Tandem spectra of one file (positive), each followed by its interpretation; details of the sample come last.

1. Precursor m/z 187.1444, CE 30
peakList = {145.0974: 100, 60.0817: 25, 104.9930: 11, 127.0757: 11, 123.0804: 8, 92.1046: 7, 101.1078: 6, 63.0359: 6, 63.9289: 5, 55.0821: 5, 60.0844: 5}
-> The ion is C9H19N2O2+. Another ion of the same compound would help confirm this. (p = 0.95). tR 4.8 min.
Peaks:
- 60.0817 C3H10N+
- 101.1078 C5H13N2+ (C4H6O2 lost)
- 123.0804 C8H11O+ (CH8N2O lost)
- 127.0757 C7H11O2+ (C2H8N2 lost)
- 145.0974 C6H13N2O2+ (C3H6 lost)

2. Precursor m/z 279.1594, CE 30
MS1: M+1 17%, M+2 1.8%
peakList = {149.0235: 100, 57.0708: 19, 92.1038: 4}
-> The ion is C16H23O4+. Class: Benzene and substituted derivatives. (p = 1.00). tR 3.7 min.
Peaks:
- 57.0708 C4H9+
- 149.0235 C8H5O3+

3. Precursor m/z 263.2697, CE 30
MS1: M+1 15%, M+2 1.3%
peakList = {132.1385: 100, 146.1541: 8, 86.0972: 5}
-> Unassigned. tR 4.3 min.

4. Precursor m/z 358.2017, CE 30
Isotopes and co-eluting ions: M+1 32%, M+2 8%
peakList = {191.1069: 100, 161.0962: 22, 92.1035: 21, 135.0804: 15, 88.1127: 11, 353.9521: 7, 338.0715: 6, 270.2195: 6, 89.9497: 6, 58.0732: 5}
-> [M+NH4]+ of C21H24O4: Bisphenol A diglycidyl ether, CC(C)(c1ccc(OCC2CO2)cc1)c1ccc(OCC2CO2)cc1. (p = 0.93). tR 4.6 min.
Chance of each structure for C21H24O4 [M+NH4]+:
- Bisphenol A diglycidyl ether, CC(C)(c1ccc(OCC2CO2)cc1)c1ccc(OCC2CO2)cc1, p=93%
- something else, p=7%
Peaks:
- 135.0804 C9H11O+
- 161.0962 C11H13O+
- 191.1069 C12H15O2+ (*C(C)(C)c1ccc(OCC2CO2)cc1)

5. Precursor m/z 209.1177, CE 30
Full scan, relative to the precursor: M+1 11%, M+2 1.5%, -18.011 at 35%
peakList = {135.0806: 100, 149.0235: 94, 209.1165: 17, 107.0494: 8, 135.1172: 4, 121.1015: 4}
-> The ion is C12H17O3+. May be an in-source fragment. (p = 0.99). tR 3.8 min.
Peaks:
- 107.0494 C7H7O+
- 121.1015 C9H13+ (C3H4O3 lost)
- 135.0806 C9H11O+ (C3H6O2 lost)
- 135.1172 C10H15+ (C2H2O3 lost)
- 209.1165 precursor

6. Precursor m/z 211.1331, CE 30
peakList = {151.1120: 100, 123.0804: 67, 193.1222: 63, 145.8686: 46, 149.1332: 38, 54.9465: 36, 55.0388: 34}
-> The ion is C12H19O3+. (p = 0.94). tR 5.0 min.
Peaks:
- 123.0804 C8H11O+ (C4H8O2 lost)
- 149.1332 C11H17+ (CH2O3 lost)
- 151.1120 C10H15O+ (C2H4O2 lost)

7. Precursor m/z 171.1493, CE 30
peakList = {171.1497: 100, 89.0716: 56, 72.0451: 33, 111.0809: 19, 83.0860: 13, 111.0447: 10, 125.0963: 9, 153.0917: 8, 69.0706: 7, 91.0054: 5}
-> C9H19N2O+; most likely C9H18N2O as [M+H]+. No structure assigned. (p = 0.95). tR 4.9 min.
Chance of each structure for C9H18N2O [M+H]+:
- 3-Cyclohexyl-1,1-dimethylurea, CN(C)C(=O)NC1CCCCC1, p=43%
- something else, p=57%
Peaks:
- 69.0706 C5H9+
- 72.0451 C3H6NO+ (C6H13N lost)
- 83.0860 C6H11+ (C3H8N2O lost)
- 89.0716 C3H9N2O+ (C6H10 lost)
- 111.0809 C7H11O+ (C2H8N2 lost)
- 125.0963 C8H13O+ (CH6N2 lost)
- 171.1497 precursor

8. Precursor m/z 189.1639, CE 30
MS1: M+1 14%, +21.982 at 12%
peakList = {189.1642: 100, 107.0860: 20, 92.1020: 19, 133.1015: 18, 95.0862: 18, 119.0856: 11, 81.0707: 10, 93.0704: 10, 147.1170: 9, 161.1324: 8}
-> The ion is C14H21+. (p = 1.00). tR 3.7 min.
Peaks:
- 81.0707 C6H9+
- 93.0704 C7H9+ (C7H12 lost)
- 95.0862 C7H11+ (C7H10 lost)
- 107.0860 C8H11+ (C6H10 lost)
- 119.0856 C9H11+ (C5H10 lost)
- 133.1015 C10H13+ (C4H8 lost)
- 147.1170 C11H15+ (C3H6 lost)
- 161.1324 C12H17+ (C2H4 lost)
- 189.1642 precursor

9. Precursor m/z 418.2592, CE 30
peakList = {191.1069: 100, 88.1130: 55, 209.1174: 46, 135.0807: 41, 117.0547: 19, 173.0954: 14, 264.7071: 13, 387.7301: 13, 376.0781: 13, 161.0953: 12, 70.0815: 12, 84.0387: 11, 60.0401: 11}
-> The ion is C24H36NO5+. Class: Benzene and substituted derivatives. (p = 1.00). tR 3.7 min.
Peaks:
- 117.0547 C5H9O3+
- 135.0807 C9H11O+
- 191.1069 C12H15O2+
- 209.1174 C12H17O3+

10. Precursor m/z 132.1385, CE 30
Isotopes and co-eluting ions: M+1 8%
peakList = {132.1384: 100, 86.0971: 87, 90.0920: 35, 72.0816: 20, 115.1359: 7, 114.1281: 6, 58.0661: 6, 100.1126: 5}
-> The ion is C7H18NO+. (p = 1.00). tR 5.0 min.
Peaks:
- 58.0661 C3H8N+ (C4H10O lost)
- 72.0816 C4H10N+ (C3H8O lost)
- 86.0971 C5H12N+ (C2H6O lost)
- 90.0920 C4H12NO+ (C3H6 lost)
- 100.1126 C6H14N+ (CH4O lost)
- 114.1281 C7H16N+ (H2O lost)
- 132.1384 precursor

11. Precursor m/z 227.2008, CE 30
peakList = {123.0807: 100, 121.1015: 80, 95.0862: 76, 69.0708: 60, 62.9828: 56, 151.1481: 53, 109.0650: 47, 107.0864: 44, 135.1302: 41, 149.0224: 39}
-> C14H27O2+; most likely C14H26O2 as [M+H]+. No structure assigned. (p = 0.94). tR 4.9 min.
Chance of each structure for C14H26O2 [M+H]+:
- 9E-Dodecenyl acetate, CCC=CCCCCCCCCOC(C)=O, p=25%
- something else, p=75%
Peaks:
- 69.0708 C5H9+
- 95.0862 C7H11+
- 107.0864 C8H11+
- 109.0650 C7H9O+
- 121.1015 C9H13+
- 123.0807 C8H11O+
- 151.1481 C11H19+ (C3H8O2 lost)

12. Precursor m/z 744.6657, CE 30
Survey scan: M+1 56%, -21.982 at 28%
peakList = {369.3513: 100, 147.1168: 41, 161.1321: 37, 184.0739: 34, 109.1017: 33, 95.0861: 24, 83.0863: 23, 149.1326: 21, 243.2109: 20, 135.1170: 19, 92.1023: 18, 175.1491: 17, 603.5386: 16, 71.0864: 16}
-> Lipid: CE 24:5 (C51H82O2, [M+NH4]+). tR 3.7 min.
Peaks:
- 71.0864 C5H11+
- 83.0863 C6H11+
- 95.0861 C7H11+
- 109.1017 C8H13+
- 135.1170 C10H15+
- 147.1168 C11H15+
- 149.1326 C11H17+
- 175.1491 C13H19+
- 603.5386 C42H69NO+•

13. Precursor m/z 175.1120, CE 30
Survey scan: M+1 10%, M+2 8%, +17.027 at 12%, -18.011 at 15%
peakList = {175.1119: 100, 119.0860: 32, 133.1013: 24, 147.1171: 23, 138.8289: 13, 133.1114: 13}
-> The ion is C12H15O+. (p = 0.93). tR 3.9 min.
Chance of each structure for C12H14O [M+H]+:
- 1,2-dimethylspiro[3.6]deca-5,7,9-trien-3-one, CC1C(=O)C2(C=CC=CC=C2)C1C, p=12%
- 2-ethenyl-3-penta-2,3-dienylcyclopent-2-en-1-one, C=CC1=C(CC=C=CC)CCC1=O, p=8%
- 11-methylbicyclo[4.4.1]undeca-3,7,9-trien-2-one, CC1C2C=CC=CC1C(=O)C=CC2, p=7%
- something else, p=73%
Peaks:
- 119.0860 C9H11+ (C3H4O lost)
- 133.1013 C10H13+ (C2H2O lost)
- 147.1171 C11H15+ (CO lost)
- 175.1119 precursor

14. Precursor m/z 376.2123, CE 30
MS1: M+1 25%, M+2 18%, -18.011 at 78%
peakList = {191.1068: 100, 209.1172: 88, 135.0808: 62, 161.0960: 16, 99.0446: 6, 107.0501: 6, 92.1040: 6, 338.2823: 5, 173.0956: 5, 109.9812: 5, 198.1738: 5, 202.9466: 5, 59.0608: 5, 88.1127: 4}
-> The ion is C21H30NO5+. Another ion of the same compound would help confirm this. (p = 0.98). tR 4.5 min.
Peaks:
- 88.1127 C5H14N+
- 99.0446 C5H7O2+
- 107.0501 C7H7O+
- 135.0808 C9H11O+
- 191.1068 C12H15O2+

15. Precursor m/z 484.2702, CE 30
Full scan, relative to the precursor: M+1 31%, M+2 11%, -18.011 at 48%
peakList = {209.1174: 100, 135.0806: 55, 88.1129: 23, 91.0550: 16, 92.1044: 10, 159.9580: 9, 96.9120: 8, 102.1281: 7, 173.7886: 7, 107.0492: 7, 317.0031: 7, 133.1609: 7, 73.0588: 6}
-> The ion is C28H38NO6+. Class: Benzene and substituted derivatives. (p = 0.99). tR 4.1 min.
Peaks:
- 91.0550 C7H7+
- 107.0492 C7H7O+
- 135.0806 C9H11O+
- 209.1174 C12H17O3+

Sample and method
Organism: Homo sapiens
Acquired on: Thermo Q Exactive Orbitrap
Sample metadata: method: positive ion mode, C18 reversed phase; strain: A375; material: melanoma cells; extract: methanol; chromatography: Reversed phase; Phenomenex Kinetex C18 (30 x 2.1mm,1.7 um)
Study: Ranolazine induced metabolic rewiring improves melanoma responses to targeted therapy and immunotherapy - lipidomics
